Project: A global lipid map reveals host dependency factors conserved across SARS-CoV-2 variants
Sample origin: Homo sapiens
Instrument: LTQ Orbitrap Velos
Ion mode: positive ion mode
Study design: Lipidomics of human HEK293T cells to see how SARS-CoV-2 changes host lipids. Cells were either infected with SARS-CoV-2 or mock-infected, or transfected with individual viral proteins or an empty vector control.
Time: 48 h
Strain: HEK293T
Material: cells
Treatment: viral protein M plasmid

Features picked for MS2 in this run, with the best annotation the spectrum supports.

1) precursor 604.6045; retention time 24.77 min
(224.2381, 48) <C15H30N+>
(236.2380, 408) <C16H30N+>
(252.2694, 120) <C17H34N+>
(254.2487, 83) <C16H32NO+>
(264.2693, 1000) <C18H34N+>
(282.2799, 206) <C18H36NO+>
-> [M+H-H2O]+ of Cer 40:1;O2, C40H79NO3 (rule-based lipid annotation). Only the total of carbons and double bonds is known.

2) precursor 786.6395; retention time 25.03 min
(95.0857, 53) <C7H11+>
(97.1015, 53) <C7H13+>
(109.1015, 35)
(111.1172, 30)
(121.1015, 40) <C9H13+>
(135.1174, 43) <C10H15+>
(164.0089, 44)
(184.0740, 516) <C5H15NO4P+>
(294.3164, 104) <C20H40N+>
(311.2591, 42) <C19H35O3+>
(321.3162, 34)
(339.2904, 418) <C21H39O3+>
(350.3800, 45) <C24H48N+>
(367.3215, 38)
(392.2935, 151) <C20H43NO4P+>
(395.3532, 1000) <C25H47O3+>
(423.3837, 32)
(448.3581, 53)
(622.6244, 34)
(742.5822, 41)
-> Composition C45H89NO7P+; not identified further. Class: Glycerophospholipids. (p = 1.00)

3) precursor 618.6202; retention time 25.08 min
(238.2539, 61) <C16H32N+>
(250.2540, 486) <C17H32N+>
(252.2696, 118) <C17H34N+>
(264.2696, 1000) <C18H34N+>
(268.2644, 96) <C17H34NO+>
(282.2802, 209) <C18H36NO+>
-> Fragments are those of a ceramide. Mass fits Cer 41:1;O2, C41H81NO3, as [M+H-H2O]+.

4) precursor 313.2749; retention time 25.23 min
(95.0858, 99) <C7H11+>
(97.1014, 34) <C7H13+>
(103.0756, 12) <C5H11O2+>
(109.1015, 62) <C8H13+>
(111.1171, 11) <C8H15+>
(117.0913, 7) <C6H13O2+ (C13H24O lost)>
(123.1172, 36) <C9H15+ (C10H22O3 lost)>
(125.1329, 7) <C9H17+ (C10H20O3 lost)>
(137.1329, 16) <C10H17+ (C9H20O3 lost)>
(151.1487, 6) <C11H19+ (C8H18O3 lost)>
(221.2268, 9) <C16H29+ (C3H8O3 lost)>
(239.2378, 46) <C16H31O+ (C3H6O2 lost)>
(257.2484, 115) <C16H33O2+ (C3H4O lost)>
(313.2747, 1000) <precursor>
-> Composition C19H37O3+; not identified further. Class: Glycerolipids. (p = 1.00)

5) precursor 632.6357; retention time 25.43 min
(252.2701, 156) <C17H34N+>
(264.2700, 1000) <C18H34N+>
(265.2733, 209)
(282.2805, 262) <C18H36NO+>
(283.2839, 50)
-> Lipid: Cer 18:1;O2/24:0 (C42H83NO3, [M+H-H2O]+).

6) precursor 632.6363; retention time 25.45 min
(252.2699, 130) <C17H34N+>
(264.2698, 1000) <C18H34N+>
(282.2804, 215) <C18H36NO+>
-> Level 3: Cer 18:1;O2/24:0 | C42H83NO3 | [M+H-H2O]+. Double-bond positions are not determined.

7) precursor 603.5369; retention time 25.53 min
(93.0702, 78) <C7H9+>
(95.0859, 458) <C7H11+>
(97.1015, 302) <C7H13+>
(107.0859, 92) <C8H11+>
(109.1016, 319) <C8H13+>
(111.0809, 32) <C7H11O+>
(111.1173, 160) <C8H15+>
(113.0966, 27) <C7H13O+>
(121.1017, 279) <C9H13+>
(123.1173, 118) <C9H15+>
(135.1174, 298) <C10H15+>
(137.1330, 55) <C10H17+>
(149.1331, 152) <C11H17+>
(151.1488, 63) <C11H19+>
(153.1280, 46) <C10H17O+>
(163.1488, 69) <C12H19+>
(165.1644, 60) <C12H21+>
(177.1644, 29) <C13H21+>
(247.2430, 167) <C18H31+>
(252.2698, 65)
(265.2537, 400) <C18H33O+>
(603.5370, 1000) <precursor>
-> Composition C39H71O4+; not identified further. Class: Glycerolipids. (p = 1.00)

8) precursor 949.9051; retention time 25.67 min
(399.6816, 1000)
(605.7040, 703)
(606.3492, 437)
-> Unknown.

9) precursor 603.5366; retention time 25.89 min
(93.0703, 67) <C7H9+>
(95.0859, 464) <C7H11+>
(97.1016, 286) <C7H13+>
(107.0859, 86) <C8H11+>
(109.1016, 305) <C8H13+>
(111.0809, 25) <C7H11O+>
(111.1173, 142) <C8H15+>
(113.0967, 31) <C7H13O+>
(121.1017, 264) <C9H13+>
(123.1174, 127) <C9H15+>
(125.1331, 27) <C9H17+>
(135.1175, 276) <C10H15+>
(137.1332, 49) <C10H17+>
(149.1332, 140) <C11H17+>
(151.1489, 58) <C11H19+>
(153.1280, 31) <C10H17O+>
(163.1490, 62) <C12H19+>
(165.1645, 50) <C12H21+>
(177.1647, 25) <C13H21+>
(247.2432, 155) <C18H31+>
(265.2538, 372) <C18H33O+>
(603.5372, 1000) <precursor>
-> Likely formula C39H72O5 ([M+H-H2O]+, ion C39H71O4+). Class: Glycerolipids. (p = 0.96)

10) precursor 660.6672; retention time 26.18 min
(252.2697, 124) <C17H34N+>
(264.2698, 1000) <C18H34N+>
(282.2804, 193) <C18H36NO+>
(292.3011, 182) <C20H38N+>
(310.3118, 39)
-> Level 3: Cer 18:1;O2/26:0 | C44H87NO3 | [M+H-H2O]+. Double-bond positions are not determined.

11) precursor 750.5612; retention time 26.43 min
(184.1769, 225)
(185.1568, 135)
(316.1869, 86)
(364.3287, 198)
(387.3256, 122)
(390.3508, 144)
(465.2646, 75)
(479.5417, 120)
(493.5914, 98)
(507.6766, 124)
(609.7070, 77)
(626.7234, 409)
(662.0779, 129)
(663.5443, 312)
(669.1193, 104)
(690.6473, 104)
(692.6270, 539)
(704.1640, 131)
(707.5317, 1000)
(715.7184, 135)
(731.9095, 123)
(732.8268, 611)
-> No annotation.

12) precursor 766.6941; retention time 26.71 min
(95.0858, 193) <C7H11+>
(97.1015, 100) <C7H13+>
(109.1016, 163) <C8H13+>
(111.1172, 54) <C8H15+>
(121.1016, 55) <C9H13+>
(123.1173, 99) <C9H15+>
(135.1174, 66) <C10H15+>
(137.1329, 59) <C10H17+>
(183.1749, 114) <C12H23O+>
(211.2066, 151) <C14H27O+>
(219.2113, 38)
(237.2223, 124) <C16H29O+>
(239.2380, 63) <C16H31O+>
(265.2539, 62) <C18H33O+>
(285.2436, 38)
(467.4113, 358) <C29H55O4+>
(493.4270, 542) <C31H57O4+>
(495.4427, 702) <C31H59O4+>
(521.4585, 1000) <C33H61O4+>
(523.4738, 73) <C33H63O4+>
(549.4901, 598) <C35H65O4+>
(577.5217, 127) <C37H69O4+ (C10H23NO2 lost)>
-> Level 3: TG 44:1 | C47H88O6 | [M+NH4]+.

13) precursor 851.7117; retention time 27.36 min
(95.0858, 13) <C7H11+>
(97.1014, 6) <C7H13+>
(109.1014, 10) <C8H13+>
(121.1016, 10) <C9H13+>
(123.1171, 6) <C9H15+>
(135.1170, 8) <C10H15+>
(219.2119, 6) <C16H27+>
(237.2228, 13) <C16H29O+>
(265.2531, 9) <C18H33O+>
(547.4736, 70) <C35H63O4+>
(549.4904, 39) <C35H65O4+>
(569.4561, 79) <C35H62NaO4+>
(571.4719, 40) <C35H64NaO4+>
(573.4890, 23) <C37H65O4+>
(575.5052, 103) <C37H67O4+>
(595.4719, 31) <C37H64NaO4+>
(597.4874, 109) <C37H66NaO4+>
(601.5221, 21) <C39H69O4+>
(603.5378, 5) <C39H71O4+>
(623.5018, 27) <C39H68NaO4+>
(625.5186, 6) <C39H70NaO4+>
(851.7130, 1000) <precursor>
-> Likely formula C53H96O6 ([M+Na]+, ion C53H96NaO6+). Class: Glycerolipids. (p = 0.97)

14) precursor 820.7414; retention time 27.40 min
(95.0859, 217) <C7H11+>
(97.1016, 96) <C7H13+>
(109.1017, 154) <C8H13+>
(121.1018, 144) <C9H13+>
(123.1174, 112) <C9H15+>
(135.1175, 130) <C10H15+>
(137.1331, 80) <C10H17+>
(211.2066, 81) <C14H27O+>
(219.2117, 99) <C16H27+>
(237.2226, 156) <C16H29O+>
(239.2380, 87) <C16H31O+>
(268.3011, 150) <C18H38N+>
(285.2439, 63) <C17H33O3+>
(311.2595, 78) <C19H35O3+>
(313.2753, 113) <C19H37O3+>
(339.2904, 60) <C21H39O3+>
(521.4587, 348) <C33H61O4+>
(523.4744, 288) <C33H63O4+>
(547.4747, 634) <C35H63O4+>
(549.4903, 1000) <C35H65O4+>
(575.5060, 421) <C37H67O4+>
(577.5216, 102) <C37H69O4+>
-> [M+NH4]+ of TG 48:2, C51H94O6 (rule-based lipid annotation).

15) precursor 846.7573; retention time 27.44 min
(95.0858, 311) <C7H11+>
(97.1015, 144) <C7H13+>
(109.1016, 216) <C8H13+>
(121.1016, 217) <C9H13+>
(123.1172, 145) <C9H15+>
(135.1173, 174) <C10H15+>
(137.1330, 104) <C10H17+>
(149.1330, 97) <C11H17+>
(219.2115, 107) <C16H27+>
(237.2223, 177) <C16H29O+>
(239.2376, 93) <C16H31O+>
(265.2534, 118) <C18H33O+>
(311.2592, 112) <C19H35O3+>
(313.2748, 121) <C19H37O3+>
(339.2906, 133) <C21H39O3+>
(523.4741, 123) <C33H63O4+>
(547.4741, 554) <C35H63O4+>
(549.4897, 719) <C35H65O4+>
(573.4897, 613) <C37H65O4+>
(575.5054, 1000) <C37H67O4+>
(577.5204, 141) <C37H69O4+>
(601.5214, 257) <C39H69O4+>
-> Level 3: TG 50:3 | C53H96O6 | [M+NH4]+.

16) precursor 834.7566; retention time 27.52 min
(95.0859, 322) <C7H11+>
(97.1016, 178) <C7H13+>
(109.1017, 202) <C8H13+>
(111.1173, 108) <C8H15+>
(121.1017, 160) <C9H13+>
(123.1174, 143) <C9H15+>
(135.1175, 187) <C10H15+>
(137.1332, 90) <C10H17+>
(149.1332, 89) <C11H17+>
(211.2068, 84) <C14H27O+>
(219.2116, 70) <C16H27+>
(237.2225, 172) <C16H29O+>
(239.2381, 74) <C16H31O+>
(251.2381, 161) <C17H31O+>
(265.2538, 152) <C18H33O+>
(521.4585, 66) <C33H61O4+>
(535.4747, 986) <C34H63O4+>
(549.4903, 1000) <C35H65O4+>
(561.4903, 550) <C36H65O4+>
(563.5060, 980) <C36H67O4+>
(575.5062, 358) <C37H67O4+>
(589.5217, 483) <C38H69O4+>
-> Level 3: TG 49:2 | C52H96O6 | [M+NH4]+.

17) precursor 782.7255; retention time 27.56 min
(95.0858, 214) <C7H11+>
(97.1015, 83) <C7H13+>
(109.1014, 150) <C8H13+>
(111.1171, 59) <C8H15+>
(123.1172, 103) <C9H15+>
(137.1329, 39)
(146.9823, 140)
(151.1489, 35)
(211.2064, 159) <C14H27O+>
(225.2223, 107) <C15H29O+>
(239.2380, 131) <C16H31O+>
(495.4420, 164) <C31H59O4+>
(509.4579, 1000) <C32H61O4+>
(523.4735, 795) <C33H63O4+>
(537.4891, 949) <C34H65O4+>
(551.5054, 121) <C35H67O4+>
(565.5218, 76) <C36H69O4+>
(577.5202, 53)
(599.5031, 91)
(723.4969, 42)
-> Level 3: TG 45:0 | C48H92O6 | [M+NH4]+.

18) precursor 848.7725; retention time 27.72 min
(95.0859, 210) <C7H11+>
(97.1016, 115) <C7H13+>
(109.1016, 146) <C8H13+>
(111.1173, 61) <C8H15+>
(121.1017, 95) <C9H13+>
(123.1174, 91) <C9H15+>
(135.1175, 104) <C10H15+>
(137.1331, 55) <C10H17+>
(149.1332, 57) <C11H17+>
(211.2066, 60) <C14H27O+>
(237.2224, 98) <C16H29O+>
(239.2381, 77) <C16H31O+>
(247.2432, 58) <C18H31+>
(265.2538, 200) <C18H33O+>
(549.4904, 1000) <C35H65O4+>
(550.4937, 326)
(575.5060, 420) <C37H67O4+>
(576.5094, 143)
(577.5215, 422) <C37H69O4+>
(578.5250, 149)
(603.5374, 260) <C39H71O4+>
(604.5405, 96)
-> [M+NH4]+ of TG 50:2, C53H98O6 (rule-based lipid annotation).

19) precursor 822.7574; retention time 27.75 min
(95.0859, 193) <C7H11+>
(97.1015, 82) <C7H13+>
(109.1015, 136) <C8H13+>
(111.1172, 53) <C8H15+>
(121.1016, 44) <C9H13+>
(123.1173, 79) <C9H15+>
(135.1174, 42) <C10H15+>
(137.1330, 51) <C10H17+>
(211.2065, 109) <C14H27O+>
(237.2224, 32)
(239.2379, 127) <C16H31O+>
(247.2433, 31)
(265.2537, 113) <C18H33O+>
(313.2748, 32)
(523.4741, 691) <C33H63O4+>
(549.4899, 1000) <C35H65O4+>
(551.5053, 198) <C35H67O4+>
(577.5211, 674) <C37H69O4+>
-> triacylglycerol; TG 48:1; C51H96O6; [M+NH4]+.

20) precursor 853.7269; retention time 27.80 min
(94.8592, 53)
(94.9706, 13)
(95.0876, 10)
(135.1194, 8)
(237.2219, 9) <C16H29O+>
(239.2379, 9) <C16H31O+>
(265.2536, 16) <C18H33O+>
(549.4896, 122) <C35H65O4+>
(550.4925, 21)
(571.4716, 122) <C35H64NaO4+>
(572.4748, 18)
(575.5052, 80) <C37H67O4+>
(576.5082, 15)
(577.5207, 79) <C37H69O4+>
(578.5240, 14)
(597.4874, 87) <C37H66NaO4+>
(598.4911, 17)
(599.5031, 71) <C37H68NaO4+>
(600.5054, 13)
(603.5367, 25) <C39H71O4+>
(625.5182, 27) <C39H70NaO4+>
(853.7285, 1000) <precursor>
-> Ion formula probably C53H98NaO6+.

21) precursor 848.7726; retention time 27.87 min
(95.0859, 224) <C7H11+>
(97.1016, 106) <C7H13+>
(109.1016, 140) <C8H13+>
(111.1173, 62) <C8H15+>
(121.1017, 146) <C9H13+>
(123.1174, 108) <C9H15+>
(135.1174, 137) <C10H15+>
(137.1330, 64) <C10H17+>
(149.1331, 70) <C11H17+>
(219.2118, 83) <C16H27+>
(237.2225, 124) <C16H29O+>
(239.2380, 142) <C16H31O+>
(247.2432, 58) <C18H31+>
(265.2538, 154) <C18H33O+>
(313.2751, 117) <C19H37O3+>
(339.2907, 93) <C21H39O3+>
(547.4747, 61) <C35H63O4+>
(549.4902, 884) <C35H65O4+>
(551.5055, 189) <C35H67O4+>
(575.5059, 1000) <C37H67O4+>
(577.5214, 881) <C37H69O4+>
(603.5372, 143) <C39H71O4+>
-> Level 3: TG 50:2 | C53H98O6 | [M+NH4]+.

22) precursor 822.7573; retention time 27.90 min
(95.0859, 145) <C7H11+>
(97.1015, 67) <C7H13+>
(109.1015, 102) <C8H13+>
(111.0809, 31)
(121.1016, 86) <C9H13+>
(123.1173, 74) <C9H15+>
(135.1174, 78) <C10H15+>
(137.1331, 45) <C10H17+>
(211.2065, 41) <C14H27O+>
(219.2115, 81) <C16H27+>
(237.2222, 87) <C16H29O+>
(239.2379, 150) <C16H31O+>
(313.2748, 174) <C19H37O3+>
(521.4583, 56) <C33H61O4+>
(523.4739, 208) <C33H63O4+>
(549.4898, 1000) <C35H65O4+>
(551.5054, 593) <C35H67O4+>
(577.5209, 201) <C37H69O4+>
-> Level 3: TG 48:1 | C51H96O6 | [M+NH4]+. Sum composition; the individual chains are not resolved.

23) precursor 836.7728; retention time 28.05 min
(95.0858, 169) <C7H11+>
(97.1015, 82) <C7H13+>
(109.1016, 112) <C8H13+>
(111.1172, 46) <C8H15+>
(121.1016, 47) <C9H13+>
(123.1172, 66) <C9H15+>
(135.1173, 48) <C10H15+>
(137.1330, 45) <C10H17+>
(225.2222, 47) <C15H29O+>
(239.2379, 120) <C16H31O+>
(251.2379, 54) <C17H31O+>
(265.2536, 58) <C18H33O+>
(313.2751, 40)
(523.4733, 35)
(535.4739, 63) <C34H63O4+>
(537.4896, 355) <C34H65O4+>
(549.4896, 154) <C35H65O4+>
(551.5054, 313) <C35H67O4+>
(563.5054, 1000) <C36H67O4+>
(565.5209, 112) <C36H69O4+>
(577.5210, 312) <C37H69O4+>
(591.5372, 121) <C38H71O4+>
-> Level 3: TG 49:1 | C52H98O6 | [M+NH4]+.

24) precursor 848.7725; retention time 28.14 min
(95.0858, 332) <C7H11+>
(97.1017, 144) <C7H13+>
(109.1014, 193) <C8H13+>
(111.1169, 64) <C8H15+>
(121.1019, 159) <C9H13+>
(123.1172, 146) <C9H15+>
(135.1174, 112) <C10H15+>
(137.1335, 82) <C10H17+>
(149.1330, 74) <C11H17+>
(237.2227, 134) <C16H29O+>
(239.2370, 133) <C16H31O+>
(247.2438, 70) <C18H31+>
(265.2549, 127)
(268.3006, 82) <C18H38N+>
(313.2756, 144) <C19H37O3+>
(547.4747, 322) <C35H63O4+>
(549.4898, 1000) <C35H65O4+>
(551.5055, 167) <C35H67O4+>
(575.5062, 871) <C37H67O4+>
(577.5204, 734) <C37H69O4+>
(579.5365, 571) <C37H71O4+>
(603.5336, 160)
-> Level 3: TG 50:2 | C53H98O6 | [M+NH4]+. Only the total of carbons and double bonds is known.

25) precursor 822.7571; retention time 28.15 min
(95.0857, 178) <C7H11+>
(97.1017, 96) <C7H13+>
(109.1016, 113) <C8H13+>
(123.1173, 90) <C9H15+>
(135.1176, 46) <C10H15+>
(211.2069, 115) <C14H27O+>
(225.0087, 47)
(237.2221, 86) <C16H29O+>
(239.2377, 113) <C16H31O+>
(265.2551, 57)
(268.3015, 75) <C18H38N+>
(313.2757, 75) <C19H37O3+>
(451.7085, 41)
(523.4741, 375) <C33H63O4+>
(549.4896, 1000) <C35H65O4+>
(551.5059, 428) <C35H67O4+>
(563.5046, 65) <C36H67O4+>
(576.1365, 42)
(577.5200, 457) <C37H69O4+>
(627.6141, 46)
(660.9398, 66)
(773.6014, 39)
-> triacylglycerol; TG 48:1; C51H96O6; [M+NH4]+.
